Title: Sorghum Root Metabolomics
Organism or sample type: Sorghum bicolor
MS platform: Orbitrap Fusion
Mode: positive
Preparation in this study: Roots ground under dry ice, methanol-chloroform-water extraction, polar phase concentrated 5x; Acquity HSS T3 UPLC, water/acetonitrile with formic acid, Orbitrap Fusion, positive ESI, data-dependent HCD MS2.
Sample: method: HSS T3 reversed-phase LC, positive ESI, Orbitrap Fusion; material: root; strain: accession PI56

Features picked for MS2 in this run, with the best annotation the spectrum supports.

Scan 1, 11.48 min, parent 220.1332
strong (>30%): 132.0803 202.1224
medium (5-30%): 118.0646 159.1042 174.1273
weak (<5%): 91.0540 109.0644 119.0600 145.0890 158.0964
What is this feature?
Likely formula C13H17NO2 ([M+H]+, ion C13H18NO2+). Confidence 0.99.
Peak formulas, by exact mass: 202.1224 C13H16NO+ (H2O lost) | 174.1273 C12H16N+ (CH2O2 lost) | 132.0803 C9H10N+ (C4H8O2 lost) | 118.0646 C8H8N+

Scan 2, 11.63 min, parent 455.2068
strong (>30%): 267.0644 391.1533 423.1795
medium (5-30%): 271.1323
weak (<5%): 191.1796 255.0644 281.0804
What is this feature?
The ion is best explained as C26H31O7+.
Peak formulas, by exact mass: 423.1795 C25H27O6+ (CH4O lost) | 391.1533 C24H23O5+ (C2H8O2 lost) | 271.1323 C17H19O3+ | 267.0644 C16H11O4+

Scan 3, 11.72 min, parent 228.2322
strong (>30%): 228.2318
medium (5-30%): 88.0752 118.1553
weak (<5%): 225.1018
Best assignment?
Likely formula C14H29NO ([M+H]+, ion C14H30NO+). Confidence 0.92.
Chance of each structure for C14H29NO [M+H]+: Tetradecanamide, CCCCCCCCCCCCCC(N)=O: 0.34 | not listed: 0.66
Peak formulas, by exact mass: 228.2318 precursor | 88.0752 C4H10NO+

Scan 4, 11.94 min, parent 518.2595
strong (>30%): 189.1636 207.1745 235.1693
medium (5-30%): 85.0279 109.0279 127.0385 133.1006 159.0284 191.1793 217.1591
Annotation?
Likely formula C24H36O11 ([M+NH4]+, ion C24H40NO11+). Confidence 0.99.
Peak formulas, by exact mass: 235.1693 C15H23O2+ | 207.1745 C14H23O+ | 191.1793 C14H23+ | 189.1636 C14H21+ | 159.0284 C6H7O5+ | 133.1006 C10H13+ | 127.0385 C6H7O3+ | 109.0279 C6H5O2+ | 85.0279 C4H5O2+

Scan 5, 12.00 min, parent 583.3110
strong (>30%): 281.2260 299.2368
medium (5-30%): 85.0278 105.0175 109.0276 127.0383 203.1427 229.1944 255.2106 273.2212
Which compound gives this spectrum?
Likely formula C30H46O11 ([M+H]+, ion C30H47O11+). Likely class: Steroids and steroid derivatives. Confidence 0.95.
Peak formulas, by exact mass: 299.2368 C21H31O+ | 281.2260 C21H29+ | 273.2212 C19H29O+ | 255.2106 C19H27+ | 229.1944 C17H25+ | 203.1427 C14H19O+ | 127.0383 C6H7O3+ | 109.0276 C6H5O2+ | 105.0175 C3H5O4+ | 85.0278 C4H5O2+

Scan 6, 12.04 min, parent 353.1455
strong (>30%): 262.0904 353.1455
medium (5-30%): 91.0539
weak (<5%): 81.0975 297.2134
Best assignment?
The ion is C25H22P+. Likely class: Benzene and substituted derivatives. Confidence 0.91.
Peak formulas, by exact mass: 353.1455 precursor | 262.0904 C18H15P+•

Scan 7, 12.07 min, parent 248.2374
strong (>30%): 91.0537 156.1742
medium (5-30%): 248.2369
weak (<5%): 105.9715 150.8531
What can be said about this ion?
The ion is C17H30N+. Likely class: Benzene and substituted derivatives. Confidence 0.99.
Peak formulas, by exact mass: 248.2369 precursor | 156.1742 C10H22N+ (C7H8 lost) | 91.0537 C7H7+

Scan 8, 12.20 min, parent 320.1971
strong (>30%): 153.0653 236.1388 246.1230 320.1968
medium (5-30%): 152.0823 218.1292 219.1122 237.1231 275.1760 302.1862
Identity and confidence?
Likely formula C17H25N3O3 ([M+H]+, ion C17H26N3O3+). Confidence 0.87.
Peak formulas, by exact mass: 320.1968 precursor | 302.1862 C17H24N3O2+ (H2O lost) | 246.1230 C13H16N3O2+ (C4H10O lost) | 237.1231 C12H17N2O3+ (C5H9N lost) | 236.1388 C12H18N3O2+ (C5H8O lost) | 219.1122 C12H15N2O2+ | 153.0653 C7H9N2O2+

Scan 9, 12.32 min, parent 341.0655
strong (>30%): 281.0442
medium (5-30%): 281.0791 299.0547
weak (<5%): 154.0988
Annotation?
The ion is C18H13O7+. Confidence 0.99.
Peak formulas, by exact mass: 299.0547 C16H11O6+ (C2H2O lost) | 281.0442 C16H9O5+ (C2H4O2 lost)

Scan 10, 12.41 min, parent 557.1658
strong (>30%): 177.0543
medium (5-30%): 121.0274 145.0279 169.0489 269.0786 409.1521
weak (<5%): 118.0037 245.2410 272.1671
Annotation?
The ion is C28H29O12+. Likely class: Cinnamic acids and derivatives. Confidence 0.91.
Peak formulas, by exact mass: 177.0543 C10H9O3+ | 169.0489 C8H9O4+ | 145.0279 C9H5O2+ | 121.0274 C7H5O2+

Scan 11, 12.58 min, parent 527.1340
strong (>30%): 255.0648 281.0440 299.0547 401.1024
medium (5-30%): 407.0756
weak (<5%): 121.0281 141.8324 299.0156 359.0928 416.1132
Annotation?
Likely formula C30H22O9 ([M+H]+, ion C30H23O9+). Likely class: 2-arylbenzofuran flavonoids. Confidence 0.91.
Chance of each structure for C30H22O9 [M+H]+: Daphnodorin A, O=C(c1c(O)cc(O)cc1O)c1c(-c2ccc(O)cc2)oc2cc(O)c3c(c12)OC(c1ccc(O)cc1)CC3: 0.48 | not listed: 0.52
Peak formulas, by exact mass: 407.0756 C22H15O8+ | 299.0547 C16H11O6+ | 281.0440 C16H9O5+ | 255.0648 C15H11O4+

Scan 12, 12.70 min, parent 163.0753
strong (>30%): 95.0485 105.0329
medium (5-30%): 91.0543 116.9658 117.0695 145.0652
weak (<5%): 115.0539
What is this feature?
The ion is C10H11O2+. Confidence 1.00.
Peak formulas, by exact mass: 145.0652 C10H9O+ (H2O lost) | 117.0695 C9H9+ (CH2O2 lost) | 115.0539 C9H7+ (CH4O2 lost) | 105.0329 C7H5O+ (C3H6O lost) | 95.0485 C6H7O+ (C4H4O lost) | 91.0543 C7H7+ (C3H4O2 lost)

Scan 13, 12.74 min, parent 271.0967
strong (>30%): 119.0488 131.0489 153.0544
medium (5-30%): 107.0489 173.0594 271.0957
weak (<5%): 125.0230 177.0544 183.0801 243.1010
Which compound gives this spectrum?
Likely formula C16H14O4 ([M+H]+, ion C16H15O4+). Likely class: Isoflavonoids. Confidence 0.96.
Peak formulas, by exact mass: 271.0957 precursor | 173.0594 C11H9O2+ (C5H6O2 lost) | 153.0544 C8H9O3+ | 131.0489 C9H7O+ | 125.0230 C6H5O3+ | 119.0488 C8H7O+ | 107.0489 C7H7O+

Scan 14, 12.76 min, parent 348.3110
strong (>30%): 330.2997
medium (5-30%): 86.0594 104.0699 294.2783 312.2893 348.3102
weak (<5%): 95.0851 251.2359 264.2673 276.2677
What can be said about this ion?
Likely formula C19H41NO4 ([M+H]+, ion C19H42NO4+). Confidence 0.98.
Peak formulas, by exact mass: 348.3102 precursor | 330.2997 C19H40NO3+ (H2O lost) | 312.2893 C19H38NO2+ (2 H2O lost) | 294.2783 C19H36NO+ (3 H2O lost) | 251.2359 C17H31O+ (C2H11NO3 lost) | 104.0699 C4H10NO2+ | 95.0851 C7H11+ | 86.0594 C4H8NO+

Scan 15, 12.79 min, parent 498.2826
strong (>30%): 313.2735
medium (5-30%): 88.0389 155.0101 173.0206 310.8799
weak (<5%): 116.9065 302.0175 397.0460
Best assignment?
The ion is C22H45NO9P+. Likely class: Glycerophospholipids. Confidence 1.00.
Peak formulas, by exact mass: 313.2735 C19H37O3+ | 173.0206 C3H10O6P+ | 155.0101 C3H8O5P+ | 88.0389 C3H6NO2+

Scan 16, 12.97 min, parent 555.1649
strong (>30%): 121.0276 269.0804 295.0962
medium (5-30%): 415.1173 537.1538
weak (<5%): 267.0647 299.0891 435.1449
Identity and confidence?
Ion C32H27O9+; neutral C32H26O9, RDBE 20; structure open.
Peak formulas, by exact mass: 537.1538 C32H25O8+ (H2O lost) | 415.1173 C25H19O6+ | 295.0962 C18H15O4+ | 269.0804 C16H13O4+ | 121.0276 C7H5O2+

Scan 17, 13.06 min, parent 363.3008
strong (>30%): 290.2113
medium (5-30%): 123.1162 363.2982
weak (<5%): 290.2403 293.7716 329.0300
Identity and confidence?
The ion is C22H39N2O2+. Confidence 0.98.
Peak formulas, by exact mass: 363.2982 precursor | 290.2113 C18H28NO2+ (C4H11N lost) | 123.1162 C9H15+

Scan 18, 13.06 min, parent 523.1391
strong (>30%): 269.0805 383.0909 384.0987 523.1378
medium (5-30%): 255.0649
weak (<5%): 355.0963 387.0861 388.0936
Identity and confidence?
Best ion formula, uncertain: C31H23O8+. Confidence 0.62.
Peak formulas, by exact mass: 523.1378 precursor | 384.0987 C24H16O5+• | 383.0909 C24H15O5+ | 269.0805 C16H13O4+ | 255.0649 C15H11O4+

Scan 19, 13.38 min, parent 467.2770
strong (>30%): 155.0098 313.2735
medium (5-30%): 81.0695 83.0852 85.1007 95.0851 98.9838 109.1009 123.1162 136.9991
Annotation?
The ion is C22H44O8P+. Likely class: Glycerophospholipids. Confidence 0.95.
Peak formulas, by exact mass: 313.2735 C19H37O3+ | 155.0098 C3H8O5P+ | 136.9991 C3H6O4P+ | 123.1162 C9H15+ | 109.1009 C8H13+ | 98.9838 H4O4P+ | 95.0851 C7H11+ | 85.1007 C6H13+ | 83.0852 C6H11+ | 81.0695 C6H9+

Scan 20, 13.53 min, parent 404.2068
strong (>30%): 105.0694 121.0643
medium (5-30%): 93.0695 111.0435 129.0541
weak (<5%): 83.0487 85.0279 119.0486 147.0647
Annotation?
The ion is C22H30NO6+. Confidence 1.00.
Peak formulas, by exact mass: 129.0541 C6H9O3+ | 121.0643 C8H9O+ | 111.0435 C6H7O2+ | 105.0694 C8H9+ | 93.0695 C7H9+
